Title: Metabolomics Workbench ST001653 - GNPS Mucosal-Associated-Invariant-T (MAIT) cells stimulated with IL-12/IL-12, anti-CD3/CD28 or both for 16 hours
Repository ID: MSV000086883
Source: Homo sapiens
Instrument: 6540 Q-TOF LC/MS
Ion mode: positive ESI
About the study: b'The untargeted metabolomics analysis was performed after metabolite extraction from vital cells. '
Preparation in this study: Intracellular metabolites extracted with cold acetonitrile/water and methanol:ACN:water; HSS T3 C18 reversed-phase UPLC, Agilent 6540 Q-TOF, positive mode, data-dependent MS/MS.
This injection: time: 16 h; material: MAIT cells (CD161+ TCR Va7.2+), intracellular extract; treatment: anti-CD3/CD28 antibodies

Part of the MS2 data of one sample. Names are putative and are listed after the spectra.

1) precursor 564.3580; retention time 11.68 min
vs [50-100%]	89.060 [C4H9O2+]
s [15-50%]	133.086 [C6H13O3+],177.113,547.330 [C24H51O13+]
m [4-15%]	70.063,73.064 [C4H9O+],117.090 [C6H13O2+],304.894,309.188,372.222 [C15H34NO9+],416.252,503.307 [C22H47O12+],509.950,548.339
w [0-4%]	89.099,131.081,134.085,221.137,407.128,418.918,479.775,488.920
2) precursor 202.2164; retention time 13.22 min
vs [50-100%]	62.060 [C2H8NO+],100.113 [C6H14N+],102.091 [C5H12NO+],142.159 [C9H20N+]
s [15-50%]	87.044,103.094,145.065,152.981,155.032,202.214 [precursor]
m [4-15%]	62.082,67.054 [C5H7+],82.013,84.080 [C5H10N+],85.063,90.020,96.063,103.120
w [0-4%]	82.033,87.071,103.051,145.103
3) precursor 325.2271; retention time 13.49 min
vs [50-100%]	86.097 [C5H12N+],91.055 [C7H7+ benzyl/tropylium],233.164 [C14H21N2O+]
s [15-50%]	84.081 [C5H10N+],92.057
m [4-15%]	83.087,87.098,112.075 [C6H10NO+],234.168,325.224 [precursor]
w [0-4%]	72.080,84.118,91.097,120.081,122.096,123.116,148.112,160.111,183.062,281.128,293.139,293.168
4) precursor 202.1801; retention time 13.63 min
vs [50-100%]	62.061 [C2H8NO+],69.070 [C5H9+],100.111 [C6H14N+],102.090 [C5H12NO+],103.094,142.159 [C9H20N+]
s [15-50%]	122.094,141.072,143.973,202.180 [precursor]
m [4-15%]	83.084,96.960,147.942
w [0-4%]	99.097,103.138,122.141,141.107
5) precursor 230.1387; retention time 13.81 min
vs [50-100%]	107.085 [C8H11+],108.089,109.101 [C8H13+],147.080 [C10H11O+],149.096 [C10H13O+],195.103
s [15-50%]	84.959,86.097 [C5H12N+],96.922,97.064 [C6H9O+],123.078,159.115,167.102,185.131
m [4-15%]	108.122,109.145,110.063,124.081,147.130,150.982,199.885
w [0-4%]	149.128
6) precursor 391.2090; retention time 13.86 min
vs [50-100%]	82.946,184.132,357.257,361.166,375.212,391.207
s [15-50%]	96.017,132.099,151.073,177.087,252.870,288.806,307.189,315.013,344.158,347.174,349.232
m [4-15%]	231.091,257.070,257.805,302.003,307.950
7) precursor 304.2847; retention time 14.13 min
vs [50-100%]	106.085 [C4H12NO2+],286.274 [C17H36NO2+],304.283 [precursor]
s [15-50%]	69.069 [C5H9+],86.010,90.975,97.100,99.081 [C6H11O+],113.868,191.065
m [4-15%]	62.059,80.950,101.022,118.087 [C5H12NO2+],189.025,195.960,218.003,231.145,233.011,286.685
w [0-4%]	288.054,298.009
8) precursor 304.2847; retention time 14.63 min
vs [50-100%]	69.070 [C5H9+],83.086 [C6H11+],149.131 [C11H17+],286.277,304.283 [precursor]
s [15-50%]	88.076 [C4H10NO+],97.100 [C7H13+],118.086 [C5H12NO2+],129.093,162.100,178.061,204.830,277.142
m [4-15%]	74.059 [C3H8NO+],84.958,106.085,187.180,199.040,213.069,268.262 [C17H34NO+],287.272,288.777
9) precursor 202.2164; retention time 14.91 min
vs [50-100%]	62.061 [C2H8NO+],102.091 [C5H12NO+],142.158 [C9H20N+]
s [15-50%]	60.043 [C2H6NO+],72.053,79.052,87.043,100.113 [C6H14N+],115.979,140.956,141.966,158.889,185.164,202.216 [precursor]
m [4-15%]	62.084,84.960,100.949,117.957,118.129,144.078,173.104,184.203
10) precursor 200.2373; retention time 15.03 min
vs [50-100%]	60.081 [C3H10N+],200.237 [precursor]
m [4-15%]	71.085 [C5H11+],102.092,113.964
w [0-4%]	61.081,69.033,85.100,87.961,96.960,102.947,154.024,159.093
11) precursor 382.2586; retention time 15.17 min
vs [50-100%]	88.076 [C4H10NO+]
s [15-50%]	85.029 [C4H5O2+],382.257 [precursor]
m [4-15%]	70.066 [C4H8N+],98.058,106.086 [C4H12NO2+],142.937,176.109,237.148 [C14H21O3+],251.091,267.172,285.792,307.128
w [0-4%]	117.091,152.109,174.127,175.133,213.033,266.147,278.147,309.165,321.201
12) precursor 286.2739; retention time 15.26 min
vs [50-100%]	286.273 [precursor]
s [15-50%]	118.086 [C5H12NO2+]
m [4-15%]	69.070 [C5H9+],70.065 [C4H8N+],83.085 [C6H11+],84.079,102.090 [C5H12NO+],158.097,186.222 [C12H28N+],210.069,240.042
w [0-4%]	71.081,87.960,90.977,97.872,109.025,118.118,127.113 [C8H15O+],162.892,187.220,243.102,256.257

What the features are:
1 (564.3580): C24H50O13, seen as [M+NH4]+; assigned to dodecaethylene glycol, OCCOCCOCCOCCOCCOCCOCCOCCOCCOCCOCCOCCO. Class: Organooxygen compounds.
Chance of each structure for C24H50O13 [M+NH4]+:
dodecaethylene glycol, OCCOCCOCCOCCOCCOCCOCCOCCOCCOCCOCCOCCO: 0.92
not listed: 0.08
2 (202.2164): C12H28NO+; most likely C12H27NO as [M+H]+. No structure assigned.
3 (325.2271): [M]+ of Denatonium (C21H29N2O); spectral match. CC[N+](CC)(CC(=O)Nc1c(C)cccc1C)Cc1ccccc1. Class: Carboxylic acids and derivatives.
4 (202.1801): Ion formula C11H24NO2+; adduct and structure open.
5 (230.1387): Ion formula C11H20NO4+; adduct and structure open.
6 (391.2090): Not annotated.
7 (304.2847): Ion formula C17H38NO3+; adduct and structure open.
8 (304.2847): Ion formula C17H38NO3+; adduct and structure open.
9 (202.2164): Ion formula C12H28NO+; adduct and structure open. Class: Organonitrogen compounds.
10 (200.2373): C13H30N+; most likely C13H30N as [M]+. No structure assigned. Class: Organonitrogen compounds.
Chance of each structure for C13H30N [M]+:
decyltrimethylammonium ion, CCCCCCCCCC[N+](C)(C)C: 0.46
not listed: 0.54
11 (382.2586): Ion formula C21H36NO5+; adduct and structure open.
12 (286.2739): Ion formula C17H36NO2+; adduct and structure open.
